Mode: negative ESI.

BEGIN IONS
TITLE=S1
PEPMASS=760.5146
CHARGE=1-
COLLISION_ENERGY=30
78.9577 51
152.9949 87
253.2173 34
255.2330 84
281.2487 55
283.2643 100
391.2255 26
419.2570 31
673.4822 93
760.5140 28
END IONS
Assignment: [M-H]- of PS 34:1, C40H76NO10P (rule-based lipid annotation). RT = 277 s.
Peak formulas, by exact mass: 760.5140 = precursor | 673.4822 = C37H70O8P- (loss of C3H5NO2) | 419.2570 = C21H40O6P- | 391.2255 = C19H36O6P- | 283.2643 = C18H35O2- | 281.2487 = C18H33O2- | 255.2330 = C16H31O2- | 253.2173 = C16H29O2- | 152.9949 = C3H6O5P-

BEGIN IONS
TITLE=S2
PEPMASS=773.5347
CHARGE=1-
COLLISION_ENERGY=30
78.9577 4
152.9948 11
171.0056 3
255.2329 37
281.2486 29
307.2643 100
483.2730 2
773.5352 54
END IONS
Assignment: [M-H]- of PG 36:2, C42H79O10P (rule-based lipid annotation). RT = 276 s.
Peak formulas, by exact mass: 773.5352 = precursor | 307.2643 = C20H35O2- | 281.2486 = C18H33O2- | 255.2329 = C16H31O2- | 152.9948 = C3H6O5P-

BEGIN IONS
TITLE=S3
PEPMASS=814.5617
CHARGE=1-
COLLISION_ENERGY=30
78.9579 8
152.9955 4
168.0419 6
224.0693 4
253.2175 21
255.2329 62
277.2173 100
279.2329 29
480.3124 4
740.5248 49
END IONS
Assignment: Level 3: PC 34:3 | C42H78NO8P | [M+CH3COO]-. RT = 276 s.
Peak formulas, by exact mass: 740.5248 = C41H75NO8P- (loss of C3H6O2) | 279.2329 = C18H31O2- | 277.2173 = C18H29O2- | 255.2329 = C16H31O2- | 253.2175 = C16H29O2- | 224.0693 = C7H15NO5P- | 152.9955 = C3H6O5P-

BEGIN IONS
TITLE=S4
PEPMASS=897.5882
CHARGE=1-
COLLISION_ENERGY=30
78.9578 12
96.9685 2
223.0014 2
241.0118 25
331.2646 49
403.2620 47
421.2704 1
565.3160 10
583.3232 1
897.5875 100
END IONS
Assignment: The ion is C49H86O12P-. RT = 278 s.
Peak formulas, by exact mass: 897.5875 = precursor | 565.3160 = C27H50O10P- | 403.2620 = C21H40O5P- | 331.2646 = C22H35O2- | 241.0118 = C6H10O8P- | 223.0014 = C6H8O7P-

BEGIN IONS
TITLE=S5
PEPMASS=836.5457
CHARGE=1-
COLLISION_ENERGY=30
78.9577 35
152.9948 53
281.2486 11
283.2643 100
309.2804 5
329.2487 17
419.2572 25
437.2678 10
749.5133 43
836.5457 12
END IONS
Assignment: phosphatidylserine; PS 18:0_22:5; C46H80NO10P; [M-H]-. RT = 277 s.
Peak formulas, by exact mass: 836.5457 = precursor | 749.5133 = C43H74O8P- (loss of C3H5NO2) | 437.2678 = C21H42O7P- | 419.2572 = C21H40O6P- | 329.2487 = C22H33O2- | 309.2804 = C20H37O2- | 283.2643 = C18H35O2- | 281.2486 = C18H33O2- | 152.9948 = C3H6O5P-

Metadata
Organism or sample type: Homo sapiens
Instrument: Thermo Q Exactive HF hybrid Orbitrap
This injection: time: 12 days; treatment: fatty acid supplementation; genotype: HADHA mutant; method: reversed phase C18, negative mode; mass range: lowmz; material: iPSC-derived cardiomyocytes
Study: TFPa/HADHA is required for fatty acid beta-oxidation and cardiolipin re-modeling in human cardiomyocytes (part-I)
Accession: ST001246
